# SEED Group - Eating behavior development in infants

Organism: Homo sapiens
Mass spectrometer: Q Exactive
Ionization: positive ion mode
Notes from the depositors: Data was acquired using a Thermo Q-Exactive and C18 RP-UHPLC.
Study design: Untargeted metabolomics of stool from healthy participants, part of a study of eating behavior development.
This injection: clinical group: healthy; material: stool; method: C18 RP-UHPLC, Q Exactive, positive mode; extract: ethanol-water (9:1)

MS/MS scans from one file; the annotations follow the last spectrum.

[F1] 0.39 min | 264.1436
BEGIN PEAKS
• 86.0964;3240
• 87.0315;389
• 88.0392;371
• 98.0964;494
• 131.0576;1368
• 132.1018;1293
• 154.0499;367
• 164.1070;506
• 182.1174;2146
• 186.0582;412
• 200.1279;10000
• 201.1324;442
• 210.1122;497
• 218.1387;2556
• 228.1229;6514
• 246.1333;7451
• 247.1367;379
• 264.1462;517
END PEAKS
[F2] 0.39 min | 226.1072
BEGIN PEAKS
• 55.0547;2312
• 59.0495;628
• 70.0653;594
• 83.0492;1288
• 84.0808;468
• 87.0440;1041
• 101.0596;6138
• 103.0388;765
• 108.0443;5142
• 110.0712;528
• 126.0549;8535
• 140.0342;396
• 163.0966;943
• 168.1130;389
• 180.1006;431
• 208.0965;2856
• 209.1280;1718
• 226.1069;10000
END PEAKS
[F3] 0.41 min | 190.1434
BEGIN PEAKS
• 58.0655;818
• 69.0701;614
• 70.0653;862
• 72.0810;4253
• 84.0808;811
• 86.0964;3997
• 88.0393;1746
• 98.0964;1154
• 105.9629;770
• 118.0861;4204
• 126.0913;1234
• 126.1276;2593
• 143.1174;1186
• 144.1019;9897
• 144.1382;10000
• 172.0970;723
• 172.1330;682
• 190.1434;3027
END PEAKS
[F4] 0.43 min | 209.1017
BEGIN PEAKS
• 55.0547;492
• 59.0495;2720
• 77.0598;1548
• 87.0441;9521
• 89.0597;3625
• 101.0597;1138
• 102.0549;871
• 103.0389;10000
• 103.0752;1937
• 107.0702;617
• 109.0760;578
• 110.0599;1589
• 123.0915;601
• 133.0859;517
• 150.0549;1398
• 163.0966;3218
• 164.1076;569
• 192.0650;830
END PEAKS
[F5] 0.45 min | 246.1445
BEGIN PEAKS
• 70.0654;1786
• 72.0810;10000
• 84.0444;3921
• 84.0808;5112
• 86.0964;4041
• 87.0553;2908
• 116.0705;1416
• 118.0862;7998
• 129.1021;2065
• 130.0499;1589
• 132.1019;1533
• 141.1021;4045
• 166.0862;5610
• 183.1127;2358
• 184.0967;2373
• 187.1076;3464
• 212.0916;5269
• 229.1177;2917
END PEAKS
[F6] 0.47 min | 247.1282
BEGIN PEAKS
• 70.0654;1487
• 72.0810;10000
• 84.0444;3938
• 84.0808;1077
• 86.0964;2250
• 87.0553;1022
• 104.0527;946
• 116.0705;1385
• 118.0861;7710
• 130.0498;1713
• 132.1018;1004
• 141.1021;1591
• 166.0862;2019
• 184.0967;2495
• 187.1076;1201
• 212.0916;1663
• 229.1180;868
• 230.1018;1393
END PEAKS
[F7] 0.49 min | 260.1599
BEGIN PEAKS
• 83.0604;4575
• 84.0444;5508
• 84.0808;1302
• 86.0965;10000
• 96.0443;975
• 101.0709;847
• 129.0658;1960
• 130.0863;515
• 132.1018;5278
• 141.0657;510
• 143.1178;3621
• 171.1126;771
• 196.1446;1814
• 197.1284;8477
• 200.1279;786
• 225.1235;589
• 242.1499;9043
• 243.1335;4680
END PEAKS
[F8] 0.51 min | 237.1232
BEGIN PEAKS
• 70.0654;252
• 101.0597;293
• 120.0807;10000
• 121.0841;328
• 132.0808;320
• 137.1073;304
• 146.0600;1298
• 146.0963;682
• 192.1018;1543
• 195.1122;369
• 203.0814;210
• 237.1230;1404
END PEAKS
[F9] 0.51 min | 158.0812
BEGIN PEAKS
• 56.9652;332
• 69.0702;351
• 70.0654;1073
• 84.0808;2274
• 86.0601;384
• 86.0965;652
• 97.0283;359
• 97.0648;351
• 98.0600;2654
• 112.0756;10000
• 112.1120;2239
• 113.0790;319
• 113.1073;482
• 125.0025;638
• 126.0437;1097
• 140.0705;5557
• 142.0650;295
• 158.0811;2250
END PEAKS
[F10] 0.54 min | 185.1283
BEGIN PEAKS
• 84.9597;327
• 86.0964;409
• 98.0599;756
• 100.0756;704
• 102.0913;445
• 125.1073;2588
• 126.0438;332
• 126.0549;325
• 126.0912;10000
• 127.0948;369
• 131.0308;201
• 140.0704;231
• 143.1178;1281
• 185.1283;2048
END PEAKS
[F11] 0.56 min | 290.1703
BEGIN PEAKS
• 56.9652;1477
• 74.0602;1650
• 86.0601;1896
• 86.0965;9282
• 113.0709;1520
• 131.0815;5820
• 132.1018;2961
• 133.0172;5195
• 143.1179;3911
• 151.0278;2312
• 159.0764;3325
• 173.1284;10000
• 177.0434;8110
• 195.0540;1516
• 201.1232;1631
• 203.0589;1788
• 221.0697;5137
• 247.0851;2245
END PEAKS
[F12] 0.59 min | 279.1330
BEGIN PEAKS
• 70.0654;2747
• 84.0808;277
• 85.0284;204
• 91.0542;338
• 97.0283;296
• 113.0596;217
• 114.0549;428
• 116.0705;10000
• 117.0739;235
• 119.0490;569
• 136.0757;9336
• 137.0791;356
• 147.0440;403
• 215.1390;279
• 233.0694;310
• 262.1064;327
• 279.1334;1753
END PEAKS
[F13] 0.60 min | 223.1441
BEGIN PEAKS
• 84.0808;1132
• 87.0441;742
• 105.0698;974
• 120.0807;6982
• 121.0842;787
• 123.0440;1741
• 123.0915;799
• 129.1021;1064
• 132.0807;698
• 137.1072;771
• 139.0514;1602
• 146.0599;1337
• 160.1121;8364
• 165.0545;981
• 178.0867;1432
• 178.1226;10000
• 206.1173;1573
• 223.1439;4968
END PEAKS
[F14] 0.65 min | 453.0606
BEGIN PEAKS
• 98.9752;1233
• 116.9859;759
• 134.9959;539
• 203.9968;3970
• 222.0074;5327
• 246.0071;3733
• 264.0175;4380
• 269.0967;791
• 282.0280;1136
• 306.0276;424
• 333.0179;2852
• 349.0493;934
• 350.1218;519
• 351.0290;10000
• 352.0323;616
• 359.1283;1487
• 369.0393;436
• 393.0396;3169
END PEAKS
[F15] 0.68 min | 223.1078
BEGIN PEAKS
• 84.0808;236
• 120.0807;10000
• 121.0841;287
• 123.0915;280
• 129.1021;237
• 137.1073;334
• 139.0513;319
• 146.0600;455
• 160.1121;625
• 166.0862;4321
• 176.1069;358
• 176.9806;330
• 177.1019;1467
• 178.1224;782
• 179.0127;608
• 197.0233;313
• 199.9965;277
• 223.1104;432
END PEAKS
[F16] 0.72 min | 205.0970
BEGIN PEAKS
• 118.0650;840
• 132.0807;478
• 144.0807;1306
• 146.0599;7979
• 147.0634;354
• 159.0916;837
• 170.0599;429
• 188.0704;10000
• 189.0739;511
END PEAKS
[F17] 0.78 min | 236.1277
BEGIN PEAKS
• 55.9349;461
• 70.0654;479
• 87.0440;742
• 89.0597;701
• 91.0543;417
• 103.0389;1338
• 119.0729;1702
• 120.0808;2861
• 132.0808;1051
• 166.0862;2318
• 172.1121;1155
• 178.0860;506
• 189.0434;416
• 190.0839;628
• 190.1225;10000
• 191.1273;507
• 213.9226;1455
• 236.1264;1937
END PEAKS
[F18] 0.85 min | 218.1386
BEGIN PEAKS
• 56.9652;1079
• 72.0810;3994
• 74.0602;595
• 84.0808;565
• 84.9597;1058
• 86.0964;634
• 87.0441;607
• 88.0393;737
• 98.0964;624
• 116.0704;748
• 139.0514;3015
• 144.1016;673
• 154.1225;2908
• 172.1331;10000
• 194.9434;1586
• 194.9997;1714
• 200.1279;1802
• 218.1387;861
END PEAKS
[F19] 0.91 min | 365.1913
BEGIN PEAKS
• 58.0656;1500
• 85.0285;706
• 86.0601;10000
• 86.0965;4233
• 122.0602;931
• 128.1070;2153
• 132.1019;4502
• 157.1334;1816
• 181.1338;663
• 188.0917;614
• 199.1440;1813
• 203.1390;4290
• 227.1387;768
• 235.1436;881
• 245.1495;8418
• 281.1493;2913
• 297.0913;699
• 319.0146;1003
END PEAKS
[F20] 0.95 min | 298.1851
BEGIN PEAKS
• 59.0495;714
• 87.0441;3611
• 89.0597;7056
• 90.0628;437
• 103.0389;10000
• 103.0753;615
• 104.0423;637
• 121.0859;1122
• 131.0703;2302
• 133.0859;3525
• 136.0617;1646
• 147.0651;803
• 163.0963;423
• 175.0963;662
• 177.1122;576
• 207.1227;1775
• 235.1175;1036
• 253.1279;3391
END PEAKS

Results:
F1 (264.1436): Level 3: related to the [M+H]+ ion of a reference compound, CC(C)CC(NC(C=O)C(O)C(O)C(O)CO)C(=O)O, with -CH2O (-30.0106 Da). 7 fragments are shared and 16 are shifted. Likely C11H21NO6, observed as [M+H]+. The formula is firmer than the structure.
Assigned peaks: 264.1462 = precursor | 246.1333 = C11H20NO5+ (H2O lost) | 228.1229 = C11H18NO4+ (2 H2O lost) | 218.1387 = C10H20NO4+ (CH2O2 lost) | 210.1122 = C11H16NO3+ (3 H2O lost) | 200.1279 = C10H18NO3+ (CH2O2 + H2O lost) | 182.1174 = C10H16NO2+ (CH6O4 lost) | 164.1070 = C10H14NO+ (CH8O5 lost) | 132.1018 = C6H14NO2+ (C5H8O4 lost) | 98.0964 = C6H12N+ (C5H10O6 lost) | 88.0392 = C3H6NO2+ (C8H16O4 lost) | 86.0964 = C5H12N+ (C6H10O6 lost)
F2 (226.1072): Ion C11H16NO4+, likely [M+H]+ of C11H15NO4; structure open.
Assigned peaks: 226.1069 = precursor | 208.0965 = C11H14NO3+ (H2O lost) | 140.0342 = C6H6NO3+ (C5H10O lost) | 126.0549 = C6H8NO2+ (C5H8O2 lost) | 108.0443 = C6H6NO+ (C5H10O3 lost) | 103.0388 = C4H7O3+ (C7H9NO lost) | 101.0596 = C5H9O2+ (C6H7NO2 lost) | 87.0440 = C4H7O2+ (C7H9NO2 lost) | 84.0808 = C5H10N+ (C6H6O4 lost) | 83.0492 = C5H7O+ (C6H9NO3 lost) | 70.0653 = C4H8N+ (C7H8O4 lost) | 59.0495 = C3H7O+ (C8H9NO3 lost) | 55.0547 = C4H7+ (C7H9NO4 lost)
F3 (190.1434): Ion C9H20NO3+, likely [M+H]+ of C9H19NO3; structure open.
Assigned peaks: 190.1434 = precursor | 172.1330 = C9H18NO2+ (H2O lost) | 144.1382 = C8H18NO+ (CH2O2 lost) | 144.1019 = C7H14NO2+ (C2H6O lost) | 126.1276 = C8H16N+ (CH2O2 + H2O lost) | 126.0913 = C7H12NO+ (C2H8O2 lost) | 118.0861 = C5H12NO2+ (C4H8O lost) | 98.0964 = C6H12N+ (C3H8O3 lost) | 88.0393 = C3H6NO2+ (C6H14O lost) | 86.0964 = C5H12N+ (C4H8O3 lost) | 84.0808 = C5H10N+ (C4H10O3 lost) | 72.0810 = C4H10N+ (C5H10O3 lost) | 70.0653 = C4H8N+ (C5H12O3 lost) | 69.0701 = C5H9+ (C4H11NO3 lost) | 58.0655 = C3H8N+ (C6H12O3 lost)
F4 (209.1017): Ion formula C8H17O6+; adduct and structure open.
Assigned peaks: 163.0966 = C7H15O4+ (CH2O2 lost) | 107.0702 = C4H11O3+ (C4H6O3 lost) | 103.0752 = C5H11O2+ (C3H6O4 lost) | 103.0389 = C4H7O3+ (C4H10O3 lost) | 101.0597 = C5H9O2+ (C3H8O4 lost) | 89.0597 = C4H9O2+ (C4H8O4 lost) | 87.0441 = C4H7O2+ (C4H10O4 lost) | 77.0598 = C3H9O2+ (C5H8O4 lost) | 59.0495 = C3H7O+ (C5H10O5 lost) | 55.0547 = C4H7+ (C4H10O6 lost)
F5 (246.1445): Ion C10H20N3O4+, likely [M+H]+ of C10H19N3O4; structure open. Class: Carboxylic acids and derivatives.
Assigned peaks: 229.1177 = C10H17N2O4+ (NH3 lost) | 187.1076 = C8H15N2O3+ (C2H5NO lost) | 184.0967 = C9H14NO3+ (CH6N2O lost) | 183.1127 = C9H15N2O2+ (CH5NO2 lost) | 166.0862 = C9H12NO2+ (CH8N2O2 lost) | 141.1021 = C7H13N2O+ (C3H7NO3 lost) | 132.1019 = C6H14NO2+ (C4H6N2O2 lost) | 130.0499 = C5H8NO3+ (C5H12N2O lost) | 129.1021 = C6H13N2O+ (C4H7NO3 lost) | 118.0862 = C5H12NO2+ (C5H8N2O2 lost) | 116.0705 = C5H10NO2+ (C5H10N2O2 lost) | 87.0553 = C3H7N2O+ (C7H13NO3 lost) | 86.0964 = C5H12N+ (C5H8N2O4 lost) | 84.0808 = C5H10N+ (C5H10N2O4 lost) | 84.0444 = C4H6NO+ (C6H14N2O3 lost) | 72.0810 = C4H10N+ (C6H10N2O4 lost) | 70.0654 = C4H8N+ (C6H12N2O4 lost)
F6 (247.1282): Ion C10H19N2O5+, likely [M+H]+ of C10H18N2O5; structure open.
Assigned peaks: 230.1018 = C10H16NO5+ (NH3 lost) | 229.1180 = C10H17N2O4+ (H2O lost) | 212.0916 = C10H14NO4+ (H2O + NH3 lost) | 187.1076 = C8H15N2O3+ (C2H4O2 lost) | 184.0967 = C9H14NO3+ (CH5NO2 lost) | 166.0862 = C9H12NO2+ (CH7NO3 lost) | 141.1021 = C7H13N2O+ (C3H6O4 lost) | 132.1018 = C6H14NO2+ (C4H5NO3 lost) | 130.0498 = C5H8NO3+ (C5H11NO2 lost) | 118.0861 = C5H12NO2+ (C5H7NO3 lost) | 116.0705 = C5H10NO2+ (C5H9NO3 lost) | 87.0553 = C3H7N2O+ (C7H12O4 lost) | 86.0964 = C5H12N+ (C5H7NO5 lost) | 84.0808 = C5H10N+ (C5H9NO5 lost) | 84.0444 = C4H6NO+ (C6H13NO4 lost) | 72.0810 = C4H10N+ (C6H9NO5 lost) | 70.0654 = C4H8N+ (C6H11NO5 lost)
Chance of each structure for C10H18N2O5 [M+H]+: 0.23 gamma-glutamylvaline, CC(C)C(NC(=O)CCC(N)C(=O)O)C(=O)O | 0.17 2-amino-5-[[(1S)-1-carboxybutyl]amino]-5-oxopentanoic acid, CCCC(NC(=O)CCC(N)C(=O)O)C(=O)O | 0.60 something else
F7 (260.1599): Ion C11H22N3O4+, likely [M+H]+ of C11H21N3O4; structure open. Class: Carboxylic acids and derivatives.
Assigned peaks: 243.1335 = C11H19N2O4+ (NH3 lost) | 242.1499 = C11H20N3O3+ (H2O lost) | 225.1235 = C11H17N2O3+ (H2O + NH3 lost) | 200.1279 = C10H18NO3+ (CH4N2O lost) | 197.1284 = C10H17N2O2+ (CH5NO2 lost) | 196.1446 = C10H18N3O+ (CH2O2 + H2O lost) | 171.1126 = C8H15N2O2+ (C3H7NO2 lost) | 143.1178 = C7H15N2O+ (C4H7NO3 lost) | 141.0657 = C6H9N2O2+ (C5H13NO2 lost) | 132.1018 = C6H14NO2+ (C5H8N2O2 lost) | 130.0863 = C6H12NO2+ (C5H10N2O2 lost) | 129.0658 = C5H9N2O2+ (C6H13NO2 lost) | 101.0709 = C4H9N2O+ (C7H13NO3 lost) | 96.0443 = C5H6NO+ (C6H16N2O3 lost) | 86.0965 = C5H12N+ (C6H10N2O4 lost) | 84.0808 = C5H10N+ (C6H12N2O4 lost) | 84.0444 = C4H6NO+ (C7H16N2O3 lost) | 83.0604 = C4H7N2+ (C7H15NO4 lost)
Chance of each structure for C11H21N3O4 [M+H]+: 0.10 Gln-Ile, CCC(C)C(NC(=O)C(N)CCC(N)=O)C(=O)O | 0.06 Gln-Leu, CC(C)CC(NC(=O)C(N)CCC(N)=O)C(=O)O | 0.84 something else
F8 (237.1232): Ion C12H17N2O3+, likely [M+H]+ of C12H16N2O3; structure open. Class: Carboxylic acids and derivatives.
Assigned peaks: 237.1230 = precursor | 192.1018 = C11H14NO2+ (CH3NO lost) | 146.0963 = C10H12N+ (C2H5NO3 lost) | 146.0600 = C9H8NO+ (C3H9NO2 lost) | 120.0807 = C8H10N+ (C4H7NO3 lost)
F9 (158.0812): Ion C7H12NO3+, likely [M+H]+ of C7H11NO3; structure open.
Assigned peaks: 158.0811 = precursor | 140.0705 = C7H10NO2+ (H2O lost) | 112.0756 = C6H10NO+ (CH2O2 lost) | 98.0600 = C5H8NO+ (C2H4O2 lost) | 86.0965 = C5H12N+ (C2O3 lost) | 84.0808 = C5H10N+ (C2H2O3 lost) | 70.0654 = C4H8N+ (C3H4O3 lost)
Chance of each structure for C7H11NO3 [M+H]+: 0.16 N-acetylproline, CC(=O)N1CCCC1C(=O)O | 0.07 1-(2-oxoethyl)pyrrolidine-2-carboxylic acid, O=CCN1CCCC1C(=O)O | 0.77 something else
F10 (185.1283): Ion formula C9H17N2O2+; adduct and structure open.
Assigned peaks: 185.1283 = precursor | 143.1178 = C7H15N2O+ (C2H2O lost) | 126.0912 = C7H12NO+ (C2H5NO lost) | 125.1073 = C7H13N2+ (C2H4O2 lost) | 102.0913 = C5H12NO+ (C4H5NO lost) | 100.0756 = C5H10NO+ (C4H7NO lost) | 98.0599 = C5H8NO+ (C4H9NO lost) | 86.0964 = C5H12N+ (C4H5NO2 lost)
F11 (290.1703): Ion C12H24N3O5+, likely [M+H]+ of C12H23N3O5; structure open.
Assigned peaks: 201.1232 = C9H17N2O3+ (C3H7NO2 lost) | 173.1284 = C8H17N2O2+ (C4H7NO3 lost) | 159.0764 = C6H11N2O3+ (C6H13NO2 lost) | 143.1179 = C7H15N2O+ (C5H9NO4 lost) | 132.1018 = C6H14NO2+ (C6H10N2O3 lost) | 131.0815 = C5H11N2O2+ (C7H13NO3 lost) | 113.0709 = C5H9N2O+ (C7H15NO4 lost) | 86.0965 = C5H12N+ | 86.0601 = C4H8NO+ | 74.0602 = C3H8NO+
Chance of each structure for C12H23N3O5 [M+H]+: 0.13 Ser-Ala-Ile, CCC(C)C(NC(=O)C(C)NC(=O)C(N)CO)C(=O)O | 0.03 Ser-Ala-Leu, CC(C)CC(NC(=O)C(C)NC(=O)C(N)CO)C(=O)O | 0.84 something else
F12 (279.1330): Putatively tyrosyl-proline (C14H18N2O4, [M+H]+): NC(Cc1ccc(O)cc1)C(=O)N1CCCC1C(=O)O. (Organic acids and derivatives / Carboxylic acids and derivatives).
Assigned peaks: 279.1334 = precursor | 262.1064 = C14H16NO4+ (NH3 lost) | 147.0440 = C9H7O2+ (C5H12N2O2 lost) | 136.0757 = C8H10NO+ tyrosine immonium | 119.0490 = C8H7O+ (C6H12N2O3 lost) | 116.0705 = C5H10NO2+ (C9H9NO2 lost) | 114.0549 = C5H8NO2+ (C9H11NO2 lost) | 91.0542 = C7H7+ benzyl/tropylium | 70.0654 = C4H8N+ pyrrolinium (proline/pyrrolidine immonium)
F13 (223.1441): Ion formula C12H19N2O2+; adduct and structure open.
Assigned peaks: 223.1439 = precursor | 206.1173 = C12H16NO2+ (NH3 lost) | 178.1226 = C11H16NO+ (CH3NO lost) | 178.0867 = C10H12NO2+ (C2H7N lost) | 160.1121 = C11H14N+ (CH5NO2 lost) | 146.0599 = C9H8NO+ (C3H11NO lost) | 137.1072 = C8H13N2+ (C4H6O2 lost) | 132.0807 = C9H10N+ (C3H9NO2 lost) | 129.1021 = C6H13N2O+ (C6H6O lost) | 123.0915 = C7H11N2+ (C5H8O2 lost) | 123.0440 = C7H7O2+ (C5H12N2 lost) | 120.0807 = C8H10N+ (C4H9NO2 lost) | 105.0698 = C8H9+ (C4H10N2O2 lost) | 87.0441 = C4H7O2+ (C8H12N2 lost) | 84.0808 = C5H10N+ (C7H9NO2 lost)
F14 (453.0606): Unassigned.
F15 (223.1078): Tentative: Glycyl-L-phenylalanine (C11H14N2O3, [M+H]+), c1(CC(NC(=O)CN)C(=O)O)ccccc1, or a close isomer. Class: Organic acids and derivatives > Carboxylic acids and derivatives.
Assigned peaks: 223.1104 = precursor | 177.1019 = C10H13N2O+ (CH2O2 lost) | 166.0862 = C9H12NO2+ (C2H3NO lost) | 120.0807 = C8H10N+ (C3H5NO3 lost)
F16 (205.0970): Tryptophan, C11H12N2O2, [M+H]+, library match (level 2). SMILES NC(Cc1c[nH]c2ccccc12)C(=O)O Could also be O=C(O)CNCc1c[nH]c2ccccc12. Belongs to Indoles and derivatives.
Assigned peaks: 188.0704 = C11H10NO2+ (NH3 lost) | 170.0599 = C11H8NO+ (H2O + NH3 lost) | 159.0916 = C10H11N2+ (CH2O2 lost) | 146.0599 = C9H8NO+ (C2H5NO lost) | 144.0807 = C10H10N+ (CH3NO2 lost) | 132.0807 = C9H10N+ (C2H3NO2 lost) | 118.0650 = C8H8N+ (C3H5NO2 lost)
F17 (236.1277): Ion C13H18NO3+, likely [M+H]+ of C13H17NO3; structure open. Class: Carboxylic acids and derivatives.
Assigned peaks: 236.1264 = precursor | 190.1225 = C12H16NO+ (CH2O2 lost) | 178.0860 = C10H12NO2+ (C3H6O lost) | 172.1121 = C12H14N+ (CH2O2 + H2O lost) | 166.0862 = C9H12NO2+ (C4H6O lost) | 132.0808 = C9H10N+ (C4H8O3 lost) | 120.0808 = C8H10N+ (C5H8O3 lost) | 119.0729 = C8H9N+• | 103.0389 = C4H7O3+ (C9H11N lost) | 91.0543 = C7H7+ (C6H11NO3 lost) | 87.0440 = C4H7O2+ (C9H11NO lost) | 70.0654 = C4H8N+ (C9H10O3 lost)
Chance of each structure for C13H17NO3 [M+H]+: 0.08 2-(2-methylpropanoylamino)-3-phenylpropanoic acid, CC(C)C(=O)NC(Cc1ccccc1)C(=O)O | 0.06 CC(=O)C(C)NC(Cc1ccccc1)C(=O)O (in silico) | 0.05 Phe-C4:0, CCCC(=O)NC(Cc1ccccc1)C(=O)O | 0.81 something else
F18 (218.1386): Ion formula C10H20NO4+; adduct and structure open. Class: Carboxylic acids and derivatives.
Assigned peaks: 218.1387 = precursor | 200.1279 = C10H18NO3+ (H2O lost) | 172.1331 = C9H18NO2+ (CH2O2 lost) | 154.1225 = C9H16NO+ (CH2O2 + H2O lost) | 144.1016 = C7H14NO2+ (C3H6O2 lost) | 116.0704 = C5H10NO2+ (C5H10O2 lost) | 98.0964 = C6H12N+ (C4H8O4 lost) | 88.0393 = C3H6NO2+ (C7H14O2 lost) | 87.0441 = C4H7O2+ (C6H13NO2 lost) | 86.0964 = C5H12N+ (C5H8O4 lost) | 84.0808 = C5H10N+ (C5H10O4 lost) | 74.0602 = C3H8NO+ (C7H12O3 lost) | 72.0810 = C4H10N+ (C6H10O4 lost)
F19 (365.1913): Ion formula C15H29N2O8+; adduct and structure open. Class: Carboxylic acids and derivatives.
Assigned peaks: 281.1493 = C14H21N2O4+ (CH8O4 lost) | 245.1495 = C11H21N2O4+ (C4H8O4 lost) | 235.1436 = C13H19N2O2+ (C2H10O6 lost) | 227.1387 = C11H19N2O3+ (C4H10O5 lost) | 203.1390 = C9H19N2O3+ (C6H10O5 lost) | 199.1440 = C10H19N2O2+ (C5H10O6 lost) | 188.0917 = C8H14NO4+ (C7H15NO4 lost) | 181.1338 = C10H17N2O+ (C5H12O7 lost) | 157.1334 = C8H17N2O+ | 132.1019 = C6H14NO2+ | 128.1070 = C7H14NO+ | 122.0602 = C7H8NO+ | 86.0965 = C5H12N+ | 86.0601 = C4H8NO+ | 85.0285 = C4H5O2+ | 58.0656 = C3H8N+
F20 (298.1851): Ion C12H28NO7+, likely [M+NH4]+ of C12H24O7; structure open. Class: Carboxylic acids and derivatives.
Assigned peaks: 253.1279 = C10H21O7+ (C2H7N lost) | 235.1175 = C10H19O6+ (C2H9NO lost) | 207.1227 = C9H19O5+ (C3H9NO2 lost) | 177.1122 = C8H17O4+ (C4H11NO3 lost) | 163.0963 = C7H15O4+ (C5H13NO3 lost) | 147.0651 = C6H11O4+ (C6H17NO3 lost) | 131.0703 = C6H11O3+ (C6H17NO4 lost) | 103.0753 = C5H11O2+ (C7H17NO5 lost) | 103.0389 = C4H7O3+ (C8H21NO4 lost) | 89.0597 = C4H9O2+ | 87.0441 = C4H7O2+ | 59.0495 = C3H7O+
Chance of each structure for C12H24O7 [M+NH4]+: 0.48 CCOC(=O)COCCOCCOCCOCCO | 0.52 something else
